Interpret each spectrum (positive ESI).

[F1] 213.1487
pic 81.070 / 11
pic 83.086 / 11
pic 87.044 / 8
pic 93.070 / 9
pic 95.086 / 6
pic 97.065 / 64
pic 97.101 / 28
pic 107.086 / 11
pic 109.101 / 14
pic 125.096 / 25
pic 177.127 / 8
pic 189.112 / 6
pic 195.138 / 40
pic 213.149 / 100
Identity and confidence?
Ion formula C12H21O3+; adduct and structure open. Retention time: 174 s.
Peaks:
- m/z 81.070 C6H9+
- m/z 83.086 C6H11+
- m/z 87.044 C4H7O2+
- m/z 93.070 C7H9+
- m/z 95.086 C7H11+
- m/z 97.065 C6H9O+
- m/z 97.101 C7H13+
- m/z 107.086 C8H11+
- m/z 109.101 C8H13+
- m/z 125.096 C8H13O+ loss of C4H8O2
- m/z 177.127 C12H17O+ loss of 2 H2O
- m/z 195.138 C12H19O2+ loss of H2O
- m/z 213.149 C12H21O3+ precursor

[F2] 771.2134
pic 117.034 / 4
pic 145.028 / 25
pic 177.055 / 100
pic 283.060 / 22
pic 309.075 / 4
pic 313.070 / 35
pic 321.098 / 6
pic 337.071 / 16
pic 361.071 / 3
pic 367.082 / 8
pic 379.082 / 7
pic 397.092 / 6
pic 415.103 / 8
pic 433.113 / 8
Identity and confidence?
Ion formula C37H39O18+; adduct and structure open. Likely class: Flavonoids. Retention time: 160 s.
Peaks:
- m/z 145.028 C9H5O2+
- m/z 177.055 C10H9O3+
- m/z 283.060 C16H11O5+
- m/z 313.070 C17H13O6+
- m/z 321.098 C16H17O7+
- m/z 337.071 C19H13O6+
- m/z 367.082 C20H15O7+
- m/z 379.082 C21H15O7+
- m/z 397.092 C21H17O8+
- m/z 415.103 C21H19O9+
- m/z 433.113 C21H21O10+

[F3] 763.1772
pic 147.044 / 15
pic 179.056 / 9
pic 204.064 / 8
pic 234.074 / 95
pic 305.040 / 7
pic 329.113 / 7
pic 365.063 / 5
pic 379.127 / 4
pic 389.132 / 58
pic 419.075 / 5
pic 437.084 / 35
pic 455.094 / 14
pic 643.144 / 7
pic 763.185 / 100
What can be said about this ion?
No confident match or formula. Retention time: 160 s.

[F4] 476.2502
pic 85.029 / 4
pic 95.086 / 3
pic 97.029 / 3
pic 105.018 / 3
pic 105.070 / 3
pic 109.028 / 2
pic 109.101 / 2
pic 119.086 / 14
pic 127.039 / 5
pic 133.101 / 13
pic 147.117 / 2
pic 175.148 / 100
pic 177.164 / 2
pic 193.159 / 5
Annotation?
Ion C22H38NO10+, likely [M+NH4]+ of C22H34O10; structure open. Retention time: 169 s.
Candidates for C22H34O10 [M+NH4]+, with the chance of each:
- 26% CC1=CC(=O)CC(C)(C)C1CCC(C)OC1OC(COC(=O)CC(=O)O)C(O)C(O)C1O
- 74% not listed
Peaks:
- m/z 85.029 C4H5O2+
- m/z 119.086 C9H11+
- m/z 127.039 C6H7O3+
- m/z 133.101 C10H13+
- m/z 175.148 C13H19+
- m/z 193.159 C13H21O+

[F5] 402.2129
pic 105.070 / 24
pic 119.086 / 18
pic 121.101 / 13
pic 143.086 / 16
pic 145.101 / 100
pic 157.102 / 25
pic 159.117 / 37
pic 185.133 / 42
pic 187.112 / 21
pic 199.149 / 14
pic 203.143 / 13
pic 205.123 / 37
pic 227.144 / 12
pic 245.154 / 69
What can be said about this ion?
Ion C19H32NO8+, likely [M+NH4]+ of C19H28O8; structure open. Retention time: 189 s.
Peaks:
- m/z 105.070 C8H9+
- m/z 119.086 C9H11+
- m/z 121.101 C9H13+
- m/z 143.086 C11H11+
- m/z 145.101 C11H13+
- m/z 157.102 C12H13+
- m/z 159.117 C12H15+
- m/z 185.133 C14H17+
- m/z 187.112 C13H15O+
- m/z 199.149 C15H19+
- m/z 203.143 C14H19O+
- m/z 205.123 C13H17O2+
- m/z 227.144 C16H19O+
- m/z 245.154 C16H21O2+

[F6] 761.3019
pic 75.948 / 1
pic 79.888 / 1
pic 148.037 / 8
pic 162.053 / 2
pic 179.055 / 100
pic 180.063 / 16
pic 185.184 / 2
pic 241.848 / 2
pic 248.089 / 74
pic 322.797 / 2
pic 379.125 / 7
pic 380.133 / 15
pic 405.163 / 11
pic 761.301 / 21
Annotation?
No confident match or formula. Retention time: 163 s.

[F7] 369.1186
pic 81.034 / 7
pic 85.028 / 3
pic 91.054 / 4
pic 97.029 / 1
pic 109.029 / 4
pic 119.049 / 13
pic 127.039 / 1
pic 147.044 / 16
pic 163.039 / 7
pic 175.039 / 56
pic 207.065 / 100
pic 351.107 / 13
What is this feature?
Ion formula C17H21O9+; adduct and structure open. Likely class: Cinnamic acids and derivatives. Retention time: 173 s.
Peaks:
- m/z 81.034 C5H5O+
- m/z 91.054 C7H7+
- m/z 119.049 C8H7O+
- m/z 147.044 C9H7O2+
- m/z 163.039 C9H7O3+
- m/z 175.039 C10H7O3+
- m/z 207.065 C11H11O4+
- m/z 351.107 C17H19O8+ loss of H2O

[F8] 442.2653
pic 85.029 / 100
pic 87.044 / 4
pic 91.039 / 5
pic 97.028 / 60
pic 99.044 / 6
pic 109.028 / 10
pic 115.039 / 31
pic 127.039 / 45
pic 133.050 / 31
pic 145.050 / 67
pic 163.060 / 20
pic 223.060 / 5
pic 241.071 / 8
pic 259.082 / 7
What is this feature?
2-octoxy-6-[[(2S,3R,4S,5R)-3,4,5-trihydroxyoxan-2-yl]oxymethyl]oxane-3,4,5-triol, C19H36O10, [M+NH4]+, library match (level 2). SMILES CCCCCCCCOC1OC(COC2OCC(O)C(O)C2O)C(O)C(O)C1O No standard was run, so an isomer is possible. Belongs to Lipids and lipid-like molecules > Fatty Acyls. Retention time: 185 s.
Peaks:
- m/z 85.029 C4H5O2+
- m/z 87.044 C4H7O2+
- m/z 91.039 C3H7O3+
- m/z 97.028 C5H5O2+
- m/z 99.044 C5H7O2+
- m/z 109.028 C6H5O2+
- m/z 115.039 C5H7O3+
- m/z 127.039 C6H7O3+
- m/z 133.050 C5H9O4+
- m/z 145.050 C6H9O4+
- m/z 163.060 C6H11O5+
- m/z 223.060 C11H11O5+
- m/z 241.071 C11H13O6+

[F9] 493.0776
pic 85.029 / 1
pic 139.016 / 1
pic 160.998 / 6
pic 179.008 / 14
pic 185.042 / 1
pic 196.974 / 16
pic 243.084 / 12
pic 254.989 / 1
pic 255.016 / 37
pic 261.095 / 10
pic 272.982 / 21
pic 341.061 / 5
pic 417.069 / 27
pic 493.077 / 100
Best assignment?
No confident match or formula. Retention time: 181 s.

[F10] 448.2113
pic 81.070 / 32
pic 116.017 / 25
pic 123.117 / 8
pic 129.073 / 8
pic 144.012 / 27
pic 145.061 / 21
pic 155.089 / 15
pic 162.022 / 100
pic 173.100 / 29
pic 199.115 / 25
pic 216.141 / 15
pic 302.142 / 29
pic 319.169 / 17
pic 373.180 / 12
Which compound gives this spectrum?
Ion C19H34N3O7S+, likely [M+H]+ of C19H33N3O7S; structure open. Likely class: Carboxylic acids and derivatives. Retention time: 163 s.
Candidates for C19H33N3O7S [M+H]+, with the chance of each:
- 43% CCCCCCC(CC=O)SCC(NC(=O)CCC(N)C(=O)O)C(=O)NCC(=O)O
- 57% not listed
Peaks:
- m/z 81.070 C6H9+
- m/z 116.017 C4H6NOS+
- m/z 123.117 C9H15+
- m/z 129.073 C7H13S+
- m/z 144.012 C5H6NO2S+
- m/z 145.061 C5H9N2O3+
- m/z 155.089 C9H15S+
- m/z 162.022 C5H8NO3S+
- m/z 173.100 C9H17OS+
- m/z 199.115 C11H19OS+
- m/z 216.141 C11H22NOS+
- m/z 302.142 C14H24NO4S+
- m/z 319.169 C14H27N2O4S+
- m/z 373.180 C17H29N2O5S+ loss of C2H5NO2

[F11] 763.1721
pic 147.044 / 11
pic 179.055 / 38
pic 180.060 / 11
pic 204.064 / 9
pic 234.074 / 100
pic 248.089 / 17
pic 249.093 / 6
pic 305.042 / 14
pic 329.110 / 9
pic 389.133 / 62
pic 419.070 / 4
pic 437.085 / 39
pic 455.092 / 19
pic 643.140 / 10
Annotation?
Unassigned. Retention time: 161 s.

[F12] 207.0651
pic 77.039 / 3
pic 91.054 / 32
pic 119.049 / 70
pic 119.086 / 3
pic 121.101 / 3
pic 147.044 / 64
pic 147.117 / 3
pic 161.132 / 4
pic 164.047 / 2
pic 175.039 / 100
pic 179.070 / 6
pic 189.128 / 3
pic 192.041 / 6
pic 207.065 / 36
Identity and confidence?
Ion formula C11H11O4+; adduct and structure open. Likely class: Cinnamic acids and derivatives. Possibly formed in the source. Retention time: 173 s.
Peaks:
- m/z 91.054 C7H7+
- m/z 119.049 C8H7O+ loss of C3H4O3
- m/z 147.044 C9H7O2+ loss of C2H4O2
- m/z 175.039 C10H7O3+ loss of CH4O
- m/z 179.070 C10H11O3+ loss of CO
- m/z 207.065 C11H11O4+ precursor

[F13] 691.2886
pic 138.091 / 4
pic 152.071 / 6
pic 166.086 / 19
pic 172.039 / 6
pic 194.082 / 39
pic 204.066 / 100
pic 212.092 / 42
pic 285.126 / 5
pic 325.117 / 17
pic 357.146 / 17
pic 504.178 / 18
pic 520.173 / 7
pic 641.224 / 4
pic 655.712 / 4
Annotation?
No annotation. Retention time: 179 s.

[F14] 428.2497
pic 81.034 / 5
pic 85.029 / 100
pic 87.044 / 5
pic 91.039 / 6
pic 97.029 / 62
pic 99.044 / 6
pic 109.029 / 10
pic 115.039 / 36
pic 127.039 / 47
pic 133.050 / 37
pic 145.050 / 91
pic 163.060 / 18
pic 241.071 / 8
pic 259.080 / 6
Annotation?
Ion C18H38NO10+, likely [M+NH4]+ of C18H34O10; structure open. Likely class: Fatty Acyls. Retention time: 165 s.
Peaks:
- m/z 81.034 C5H5O+
- m/z 85.029 C4H5O2+
- m/z 87.044 C4H7O2+
- m/z 91.039 C3H7O3+
- m/z 97.029 C5H5O2+
- m/z 99.044 C5H7O2+
- m/z 109.029 C6H5O2+
- m/z 115.039 C5H7O3+
- m/z 127.039 C6H7O3+
- m/z 133.050 C5H9O4+
- m/z 145.050 C6H9O4+
- m/z 163.060 C6H11O5+

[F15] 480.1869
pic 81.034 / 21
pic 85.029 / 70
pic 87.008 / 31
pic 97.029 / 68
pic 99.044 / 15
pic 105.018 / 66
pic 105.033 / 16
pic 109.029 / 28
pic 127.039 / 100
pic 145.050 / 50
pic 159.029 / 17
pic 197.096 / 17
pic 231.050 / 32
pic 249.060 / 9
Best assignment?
Ion C23H30NO10+, likely [M+NH4]+ of C23H26O10; structure open. Retention time: 185 s.
Candidates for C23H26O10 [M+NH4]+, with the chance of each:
- 16% O=C(O)CC(=O)OCC1OC(OC(c2ccccc2)C(O)c2ccccc2)C(O)C(O)C1O (in silico)
- 84% not listed
Peaks:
- m/z 81.034 C5H5O+
- m/z 85.029 C4H5O2+
- m/z 87.008 C3H3O3+
- m/z 97.029 C5H5O2+
- m/z 99.044 C5H7O2+
- m/z 105.018 C3H5O4+
- m/z 105.033 C7H5O+
- m/z 109.029 C6H5O2+
- m/z 127.039 C6H7O3+
- m/z 145.050 C6H9O4+
- m/z 159.029 C6H7O5+
- m/z 197.096 C14H13O+
- m/z 231.050 C9H11O7+
- m/z 249.060 C9H13O8+

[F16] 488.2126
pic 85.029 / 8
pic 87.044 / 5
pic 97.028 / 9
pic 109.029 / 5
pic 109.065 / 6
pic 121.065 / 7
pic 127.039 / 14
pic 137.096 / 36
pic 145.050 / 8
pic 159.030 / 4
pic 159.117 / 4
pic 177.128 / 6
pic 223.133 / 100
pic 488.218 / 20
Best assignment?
Ion C22H34NO11+, likely [M+NH4]+ of C22H30O11; structure open. Retention time: 158 s.
Peaks:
- m/z 85.029 C4H5O2+
- m/z 87.044 C4H7O2+
- m/z 97.028 C5H5O2+
- m/z 109.029 C6H5O2+
- m/z 109.065 C7H9O+
- m/z 121.065 C8H9O+
- m/z 127.039 C6H7O3+
- m/z 137.096 C9H13O+
- m/z 145.050 C6H9O4+
- m/z 159.030 C6H7O5+
- m/z 159.117 C12H15+
- m/z 177.128 C12H17O+
- m/z 223.133 C13H19O3+
- m/z 488.218 C22H34NO11+ precursor

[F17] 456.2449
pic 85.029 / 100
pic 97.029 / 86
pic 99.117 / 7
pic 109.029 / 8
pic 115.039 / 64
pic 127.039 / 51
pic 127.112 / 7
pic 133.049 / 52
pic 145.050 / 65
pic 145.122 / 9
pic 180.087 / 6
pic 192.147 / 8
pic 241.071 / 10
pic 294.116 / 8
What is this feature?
Ion C19H38NO11+, likely [M+NH4]+ of C19H34O11; structure open. Retention time: 171 s.
Peaks:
- m/z 85.029 C4H5O2+
- m/z 97.029 C5H5O2+
- m/z 99.117 C7H15+
- m/z 109.029 C6H5O2+
- m/z 115.039 C5H7O3+
- m/z 127.039 C6H7O3+
- m/z 127.112 C8H15O+
- m/z 133.049 C5H9O4+
- m/z 145.050 C6H9O4+
- m/z 145.122 C8H17O2+
- m/z 180.087 C6H14NO5+
- m/z 241.071 C11H13O6+

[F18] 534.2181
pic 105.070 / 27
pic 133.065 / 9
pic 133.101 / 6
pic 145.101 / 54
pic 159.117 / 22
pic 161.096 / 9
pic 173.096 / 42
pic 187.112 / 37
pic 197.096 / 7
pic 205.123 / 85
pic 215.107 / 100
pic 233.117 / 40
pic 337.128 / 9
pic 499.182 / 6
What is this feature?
Ion C23H36NO13+, likely [M+NH4]+ of C23H32O13; structure open. Retention time: 183 s.
Peaks:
- m/z 105.070 C8H9+
- m/z 133.065 C9H9O+
- m/z 133.101 C10H13+
- m/z 145.101 C11H13+
- m/z 159.117 C12H15+
- m/z 161.096 C11H13O+
- m/z 173.096 C12H13O+
- m/z 187.112 C13H15O+
- m/z 197.096 C14H13O+
- m/z 205.123 C13H17O2+
- m/z 215.107 C14H15O2+
- m/z 233.117 C14H17O3+
- m/z 337.128 C17H21O7+
- m/z 499.182 C23H31O12+ loss of H2O + NH3

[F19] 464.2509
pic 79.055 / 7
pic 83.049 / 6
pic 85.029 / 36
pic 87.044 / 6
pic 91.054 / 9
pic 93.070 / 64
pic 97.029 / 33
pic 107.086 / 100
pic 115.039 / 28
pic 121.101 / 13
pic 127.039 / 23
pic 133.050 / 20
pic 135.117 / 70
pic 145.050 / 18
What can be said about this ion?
[M+NH4]+ of C21H34O10; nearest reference CC1(C)C2CC=C(COC3OC(COC4OCC(O)(CO)C4O)C(O)C(O)C3O)C1C2, or a close isomer. Compound class: Lipids and lipid-like molecules > Prenol lipids. Retention time: 183 s.
Peaks:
- m/z 79.055 C6H7+
- m/z 85.029 C4H5O2+
- m/z 87.044 C4H7O2+
- m/z 91.054 C7H7+
- m/z 93.070 C7H9+
- m/z 97.029 C5H5O2+
- m/z 107.086 C8H11+
- m/z 115.039 C5H7O3+
- m/z 127.039 C6H7O3+
- m/z 133.050 C5H9O4+
- m/z 135.117 C10H15+
- m/z 145.050 C6H9O4+

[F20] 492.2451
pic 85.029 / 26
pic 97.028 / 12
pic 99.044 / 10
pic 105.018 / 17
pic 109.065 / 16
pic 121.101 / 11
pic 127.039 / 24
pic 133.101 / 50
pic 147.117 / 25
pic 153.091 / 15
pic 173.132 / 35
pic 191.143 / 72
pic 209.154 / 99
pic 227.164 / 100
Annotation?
Ion C22H38NO11+, likely [M+NH4]+ of C22H34O11; structure open. Retention time: 163 s.
Peaks:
- m/z 85.029 C4H5O2+
- m/z 97.028 C5H5O2+
- m/z 99.044 C5H7O2+
- m/z 105.018 C3H5O4+
- m/z 109.065 C7H9O+
- m/z 121.101 C9H13+
- m/z 127.039 C6H7O3+
- m/z 133.101 C10H13+
- m/z 147.117 C11H15+
- m/z 153.091 C9H13O2+
- m/z 173.132 C13H17+
- m/z 191.143 C13H19O+
- m/z 209.154 C13H21O2+
- m/z 227.164 C13H23O3+

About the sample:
Organism or sample type: Cucumis melo
Mass spectrometer: Q Exactive
Material: leaf 4
Treatment: uninoculated control
Dataset: bacterized plants
Keywords: Bacterized plants
Accession: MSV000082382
